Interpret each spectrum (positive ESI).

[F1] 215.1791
above 40% of base peak: 215.179 [precursor]
10-40%: 131.086 [C10H11+], 133.101 [C10H13+], 145.101 [C11H13+], 159.117 [C12H15+], 173.132 [C13H17+]
below 10%: 91.055 [C7H7+], 95.086 [C7H11+], 105.070 [C8H9+], 117.070 [C9H9+]
Composition C16H23+; not identified further. It comes off at 8.8 min.

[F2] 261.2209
above 40% of base peak: 261.221 [precursor]
10-40%: 79.055 [C6H7+], 81.070 [C6H9+], 93.070 [C7H9+], 95.086 [C7H11+], 107.086 [C8H11+], 121.101 [C9H13+], 149.132 [C11H17+], 163.148 [C12H19+], 243.211 [C18H27+]
Composition C18H29O+; not identified further. It comes off at 9.0 min.

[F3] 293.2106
above 40% of base peak: 81.070 [C6H9+], 275.200 [C18H27O2+], 293.211 [precursor]
10-40%: 67.055 [C5H7+], 79.055 [C6H7+], 91.055 [C7H7+], 98.984, 105.070 [C8H9+], 109.065 [C7H9O+], 119.086 [C9H11+]
Composition C18H29O3+; not identified further. Likely class: Fatty Acyls. It comes off at 9.1 min.

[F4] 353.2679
above 40% of base peak: 67.055 [C5H7+], 81.070 [C6H9+], 95.086 [C7H11+], 261.221 [C18H29O+], 353.268 [precursor]
10-40%: 79.055 [C6H7+], 93.070 [C7H9+], 107.086 [C8H11+], 121.101 [C9H13+], 243.211 [C18H27+]
Composition C21H37O4+; not identified further. Likely class: Fatty Acyls. It comes off at 9.2 min.

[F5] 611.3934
above 40% of base peak: 245.153 [C16H21O2+], 611.393 [precursor]
10-40%: 79.055 [C6H7+], 81.070 [C6H9+], 91.055 [C7H7+], 105.070 [C8H9+], 109.065 [C7H9O+], 217.159 [C15H21O+], 275.200 [C18H27O2+], 593.383
Ion formula probably C37H55O7+. It comes off at 9.2 min.

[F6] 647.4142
above 40% of base peak: 81.071 [C6H9+], 275.200 [C18H27O2+], 611.394 [C37H55O7+], 629.405 [C37H57O8+]
10-40%: 79.055 [C6H7+], 91.055 [C7H7+], 93.070 [C7H9+], 245.154 [C16H21O2+], 349.237, 647.414 [precursor]
Ion formula probably C37H59O9+. It comes off at 9.2 min.

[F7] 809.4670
above 40% of base peak: 611.394 [C37H55O7+], 629.403
10-40%: 79.055 [C6H7+], 81.070 [C6H9+], 91.055 [C7H7+], 107.086 [C8H11+], 245.153 [C16H21O2+], 275.200 [C18H27O2+], 349.238 [C21H33O4+], 612.398
Composition C43H69O14+; not identified further. It comes off at 9.2 min.

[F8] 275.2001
above 40% of base peak: 275.200 [precursor]
10-40%: 105.070 [C8H9+], 257.190 [C18H25O+]
below 10%: 67.055 [C5H7+], 79.055 [C6H7+], 81.070 [C6H9+], 91.055 [C7H7+], 93.070 [C7H9+], 95.086 [C7H11+], 133.101 [C10H13+]
Composition C18H27O2+; not identified further. Likely class: Fatty Acyls. It comes off at 9.5 min.

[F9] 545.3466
above 40% of base peak: 321.206 [C19H29O4+], 527.336 [C32H47O6+], 545.347 [precursor]
10-40%: 67.055 [C5H7+], 79.055 [C6H7+], 81.070 [C6H9+], 91.055 [C7H7+], 93.070 [C7H9+], 105.070 [C8H9+], 281.174
Composition C32H49O7+; not identified further. It comes off at 9.5 min.

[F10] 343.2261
above 40% of base peak: 343.226 [precursor]
10-40%: 69.071 [C5H9+], 93.070 [C7H9+], 95.049 [C6H7O+], 95.086 [C7H11+], 105.070 [C8H9+], 107.086 [C8H11+], 119.086 [C9H11+], 145.101 [C11H13+], 163.112 [C11H15O+]
Composition C22H31O3+; not identified further. It comes off at 9.5 min.

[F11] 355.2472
above 40% of base peak: 55.055 [C4H7+], 97.102 [C7H13+], 123.081 [C8H11O+], 125.096 [C8H13O+], 203.128 [C10H19O4+], 291.195 [C18H27O3+], 323.221 [C19H31O4+]
10-40%: 81.070 [C6H9+], 83.086 [C6H11+], 107.086 [C8H11+]
C20H35O5+; most likely C20H34O5 as [M+H]+. No structure assigned. It comes off at 9.5 min.

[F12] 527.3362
above 40% of base peak: 91.055 [C7H7+], 527.336 [precursor]
10-40%: 67.055 [C5H7+], 79.055 [C6H7+], 81.070 [C6H9+], 93.070 [C7H9+], 105.070 [C8H9+], 133.101 [C10H13+], 275.200 [C18H27O2+], 349.236
Ion formula probably C32H47O6+. It comes off at 9.6 min.

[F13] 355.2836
above 40% of base peak: 55.055 [C4H7+], 67.055 [C5H7+], 81.070 [C6H9+], 95.086 [C7H11+], 97.101 [C7H13+], 123.081 [C8H11O+], 245.226 [C18H29+], 263.237 [C18H31O+], 337.274 [C21H37O3+]
10-40%: 203.128 [C10H19O4+]
Composition C21H39O4+; not identified further. It comes off at 9.6 min.

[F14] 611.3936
above 40% of base peak: 611.393 [precursor]
10-40%: 79.055 [C6H7+], 81.070 [C6H9+], 91.055 [C7H7+], 105.070 [C8H9+], 119.086 [C9H11+], 161.096 [C11H13O+], 163.112 [C11H15O+], 273.185 [C18H25O2+], 321.206 [C19H29O4+]
Ion formula probably C37H55O7+. It comes off at 9.6 min.

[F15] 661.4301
above 40% of base peak: 321.206 [C19H29O4+], 611.394 [C37H55O7+]
10-40%: 55.055 [C4H7+], 67.055 [C5H7+], 79.055 [C6H7+], 81.070 [C6H9+], 273.185 [C18H25O2+], 291.195 [C18H27O3+], 643.419, 661.431 [precursor]
Ion formula probably C38H61O9+. It comes off at 9.6 min.

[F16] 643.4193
above 40% of base peak: 643.420 [precursor]
10-40%: 55.055 [C4H7+], 67.055 [C5H7+], 79.055 [C6H7+], 81.070 [C6H9+], 91.055 [C7H7+], 93.070 [C7H9+], 105.070 [C8H9+], 611.393 [C37H55O7+], 625.407
Composition C38H59O8+; not identified further. Co-elutes with F15, which gives this ion as a fragment: possibly formed in the source. It comes off at 9.7 min.

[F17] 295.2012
above 40% of base peak: 295.202 [precursor]
10-40%: 223.144 [C12H19N2O2+]
below 10%: 55.055 [C4H7+], 82.066 [C5H8N+], 96.081 [C6H10N+], 110.060 [C6H8NO+], 114.091 [C6H12NO+], 138.128 [C9H16N+], 193.133 [C11H17N2O+], 265.191 [C15H25N2O2+]
C16H27N2O3+; most likely C16H26N2O3 as [M+H]+. No structure assigned. It comes off at 9.7 min.

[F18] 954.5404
above 40% of base peak: 613.409 [C37H57O7+]
10-40%: 275.200 [C18H27O2+], 321.206 [C19H29O4+], 349.237 [C21H33O4+], 614.413
below 10%: 93.070 [C7H9+], 105.070 [C8H9+], 265.179 [C16H25O3+], 595.397, 775.461
C49H80NO17+; most likely C49H76O17 as [M+NH4]+. No structure assigned. It comes off at 9.7 min.
Possible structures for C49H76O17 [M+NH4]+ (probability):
- arabidopside C, CCC=CCC1C(=O)C=CC1CCCCCCCC(=O)OCC(COC1OC(COC2OC(CO)C(O)C(O)C2O)C(O)C(O)C1O)OC(=O)CCCCCC1C=CC(=O)C1CC=CCC (0.44)
- CCC=CCC1C(=O)C=CC1CCCCCCCC(=O)OC(COC(=O)CCCCCC1C=CC(=O)C1CC=CCC)COC1OC(COC2OC(CO)C(O)C(O)C2O)C(O)C(O)C1O (0.15)
- other (0.41)

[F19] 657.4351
above 40% of base peak: 81.070 [C6H9+], 639.425 [C39H59O7+], 657.434 [precursor]
10-40%: 67.055 [C5H7+], 79.055 [C6H7+], 91.055 [C7H7+], 105.070 [C8H9+], 275.200 [C18H27O2+], 291.196 [C18H27O3+], 349.237
Composition C39H61O8+; not identified further. It comes off at 9.8 min.

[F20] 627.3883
above 40% of base peak: 627.388 [precursor]
10-40%: 67.055 [C5H7+], 79.055 [C6H7+], 81.070 [C6H9+], 91.055 [C7H7+], 93.070 [C7H9+], 105.070 [C8H9+], 275.201 [C18H27O2+], 609.377
below 10%: 107.086 [C8H11+]
Composition C37H55O8+; not identified further. This ion alone may not settle the call. It comes off at 9.8 min.

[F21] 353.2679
above 40% of base peak: 67.055 [C5H7+], 81.070 [C6H9+], 95.086 [C7H11+], 261.221 [C18H29O+], 353.268 [precursor]
10-40%: 79.055 [C6H7+], 93.070 [C7H9+], 107.086 [C8H11+], 109.101 [C8H13+], 243.210 [C18H27+]
Composition C21H37O4+; not identified further. Likely class: Fatty Acyls. It comes off at 9.8 min.

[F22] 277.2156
above 40% of base peak: 79.055 [C6H7+], 93.070 [C7H9+], 121.101 [C9H13+], 135.117 [C10H15+], 277.216 [precursor]
10-40%: 67.055 [C5H7+], 81.070 [C6H9+], 91.055 [C7H7+], 107.086 [C8H11+], 149.132 [C11H17+]
Composition C18H29O2+; not identified further. It comes off at 9.9 min.

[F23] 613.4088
above 40% of base peak: 595.399 [C37H55O6+], 613.409 [precursor]
10-40%: 79.055 [C6H7+], 81.070 [C6H9+], 91.055 [C7H7+], 107.086 [C8H11+], 145.101 [C11H13+], 275.200, 321.206 [C19H29O4+], 349.237 [C21H33O4+]
Ion formula probably C37H57O7+. This ion alone may not settle the call. It comes off at 9.9 min.

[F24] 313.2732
above 40% of base peak: 313.273 [precursor]
10-40%: 57.034 [C3H5O+], 57.071 [C4H9+], 71.086 [C5H11+], 85.102 [C6H13+], 95.086 [C7H11+]
below 10%: 69.071 [C5H9+], 81.070 [C6H9+], 83.086 [C6H11+], 109.101 [C8H13+]
[M+H-H2O]+ of MG 16:0, C19H38O4. It comes off at 10.0 min.

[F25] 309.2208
above 40% of base peak: 93.070 [C7H9+], 105.070 [C8H9+], 121.101 [C9H13+], 309.221 [precursor]
10-40%: 81.071 [C6H9+], 95.050 [C6H7O+], 119.086 [C9H11+], 133.101 [C10H13+], 145.101 [C11H13+], 159.117 [C12H15+]
Composition C22H29O+; not identified further. It comes off at 10.2 min.

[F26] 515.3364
above 40% of base peak: 515.337 [precursor]
10-40%: 79.055 [C6H7+], 81.070 [C6H9+], 93.070 [C7H9+], 275.200
below 10%: 67.055 [C5H7+], 91.055 [C7H7+], 105.070 [C8H9+], 121.101 [C9H13+], 131.086 [C10H11+]
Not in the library, but it fragments like Enoxolone (CC1(C(=O)O)CCC2(C)CCC3(C)C(=C2C1)CC(=O)C1C2(C)CCC(O)C(C)(C)C2CCC13C) offset by +43.9898 = +CO2. That gives C31H46O6 ([M+H]+). Treat the relationship as a lead only. It comes off at 10.3 min.

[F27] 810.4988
above 40% of base peak: 275.200 [C18H27O2+], 515.336 [C31H47O6+], 613.409 [C37H57O7+]
10-40%: 79.055 [C6H7+], 81.071 [C6H9+], 93.070 [C7H9+], 131.086 [C10H11+], 349.237, 501.321 [C30H45O6+], 595.396
Composition C43H72NO13+; not identified further. It comes off at 10.3 min.

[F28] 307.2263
above 40% of base peak: 275.200 [C18H27O2+], 307.227 [precursor]
10-40%: 67.055 [C5H7+], 79.055 [C6H7+], 81.071 [C6H9+], 93.070 [C7H9+], 95.086 [C7H11+], 105.070 [C8H9+], 111.044 [C6H7O2+], 119.086 [C9H11+]
Composition C19H31O3+; not identified further. It comes off at 10.3 min.
Possible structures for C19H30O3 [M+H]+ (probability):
- CCC=CCC1C(=O)C=CC1CCCCCCCC(=O)OC (0.10)
- other (0.90)

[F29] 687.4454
above 40% of base peak: 81.071 [C6H9+], 275.201 [C18H27O2+], 349.237 [C21H33O4+], 669.436 [C40H61O8+], 687.446 [precursor]
10-40%: 55.055 [C4H7+], 67.055 [C5H7+], 79.055 [C6H7+], 93.070 [C7H9+], 105.070 [C8H9+]
Ion formula probably C40H63O9+. It comes off at 10.3 min.

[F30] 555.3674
above 40% of base peak: 555.369 [precursor]
10-40%: 67.055 [C5H7+], 79.055 [C6H7+], 81.070 [C6H9+], 91.055 [C7H7+], 93.070 [C7H9+], 105.070 [C8H9+], 275.200 [C18H27O2+]
below 10%: 117.070 [C9H9+], 119.086 [C9H11+]
Composition C34H51O6+; not identified further. It comes off at 10.4 min.

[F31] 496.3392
above 40% of base peak: 104.107 [C5H14NO+], 184.073 [C5H15NO4P+], 496.340 [precursor]
10-40%: 60.082 [C3H10N+], 86.097 [C5H12N+], 125.000 [C2H6O4P+]
below 10%: 57.071, 71.073, 105.111, 478.329 [C24H49NO6P+]
Fragments are those of a lysophosphatidylcholine. Mass fits LPC 16:0, C24H50NO7P, as [M+H]+. Branching and the place of the chain on the backbone are not determined. It comes off at 10.4 min.

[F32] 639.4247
above 40% of base peak: 639.425 [precursor]
10-40%: 67.055 [C5H7+], 79.055 [C6H7+], 81.070 [C6H9+], 91.055 [C7H7+], 105.070 [C8H9+], 273.185 [C18H25O2+], 275.201 [C18H27O2+], 349.237, 621.414 [C39H57O6+]
Ion formula probably C39H59O7+. It comes off at 10.4 min.

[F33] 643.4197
above 40% of base peak: 81.070 [C6H9+], 643.420 [precursor]
10-40%: 67.055 [C5H7+], 79.055 [C6H7+], 91.055 [C7H7+], 105.070 [C8H9+], 109.065 [C7H9O+], 119.086 [C9H11+], 245.154 [C16H21O2+], 611.396 [C37H55O7+]
Composition C38H59O8+; not identified further. It comes off at 10.5 min.

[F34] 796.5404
above 40% of base peak: 89.060 [C4H9O2+], 796.542 [precursor]
10-40%: 57.071 [C4H9+], 87.045 [C4H7O2+], 121.065 [C8H9O+], 133.086 [C6H13O3+], 233.191 [C16H25O+], 277.215
below 10%: 91.055 [C7H7+], 147.081 [C10H11O+]
C40H78NO14+; most likely C40H74O14 as [M+NH4]+. No structure assigned. Likely class: Benzene and substituted derivatives. It comes off at 10.6 min.
Possible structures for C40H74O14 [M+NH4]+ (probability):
- Triton X-100.13, CC(C)(C)CC(C)(C)c1ccc(OCCOCCOCCOCCOCCOCCOCCOCCOCCOCCOCCOCCOCCO)cc1 (0.48)
- CCCCCCCCc1ccc(OCCOCCOCCOCCOCCOCCOCCOCCOCCOCCOCCOCCOCCO)cc1 (0.15)
- other (0.37)

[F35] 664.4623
above 40% of base peak: 89.060 [C4H9O2+], 664.463 [precursor]
10-40%: 57.071 [C4H9+], 121.065 [C8H9O+], 133.086 [C6H13O3+], 233.190 [C16H25O+], 277.216 [C18H29O2+]
below 10%: 87.045 [C4H7O2+], 165.091 [C10H13O2+], 647.436 [C34H63O11+]
C34H66NO11+; most likely C34H62O11 as [M+NH4]+. No structure assigned. It comes off at 10.6 min.
Possible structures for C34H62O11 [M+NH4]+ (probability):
- Oxtoxynol-10, CC(C)(C)CC(C)(C)c1ccc(OCCOCCOCCOCCOCCOCCOCCOCCOCCOCCO)cc1 (0.48)
- CCCCCCCCc1ccc(OCCOCCOCCOCCOCCOCCOCCOCCOCCOCCO)cc1 (0.10)
- other (0.42)

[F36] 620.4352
above 40% of base peak: 89.060 [C4H9O2+], 620.437 [precursor]
10-40%: 57.071 [C4H9+], 121.065 [C8H9O+], 133.086 [C6H13O3+], 233.190 [C16H25O+], 277.217 [C18H29O2+]
below 10%: 87.045 [C4H7O2+], 165.091 [C10H13O2+], 603.409
C32H62NO10+; most likely C32H58O10 as [M+NH4]+. No structure assigned. It comes off at 10.6 min.
Possible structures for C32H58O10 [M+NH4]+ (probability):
- Igepal CA, CC(C)(C)CC(C)(C)c1ccc(OCCOCCOCCOCCOCCOCCOCCOCCOCCO)cc1 (0.48)
- CCCCCCCCc1ccc(OCCOCCOCCOCCOCCOCCOCCOCCOCCO)cc1 (0.10)
- other (0.42)

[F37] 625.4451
above 40% of base peak: 625.446 [precursor]
10-40%: 67.055 [C5H7+], 81.070 [C6H9+], 91.055 [C7H7+], 93.070 [C7H9+], 105.070 [C8H9+], 119.086 [C9H11+], 275.200 [C18H27O2+], 349.237, 607.435 [C39H59O5+]
Ion formula probably C39H61O6+. It comes off at 10.7 min.

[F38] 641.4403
above 40% of base peak: 81.070 [C6H9+], 275.200 [C18H27O2+], 349.237 [C21H33O4+], 623.430 [C39H59O6+], 641.441 [precursor]
10-40%: 67.055 [C5H7+], 79.055 [C6H7+], 91.055 [C7H7+], 93.070 [C7H9+], 105.070 [C8H9+]
Ion formula probably C39H61O7+. It comes off at 10.8 min.

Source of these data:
Study design: Arabidopsis Col-0 plants were locally inoculated with avirulent or virulent Pseudomonas syringae, or MgCl2 as control, to induce systemic acquired resistance. Metabolomics of local infected leaves and uninfected distal leaves was compared.
Run type: pooled QC
Dataset: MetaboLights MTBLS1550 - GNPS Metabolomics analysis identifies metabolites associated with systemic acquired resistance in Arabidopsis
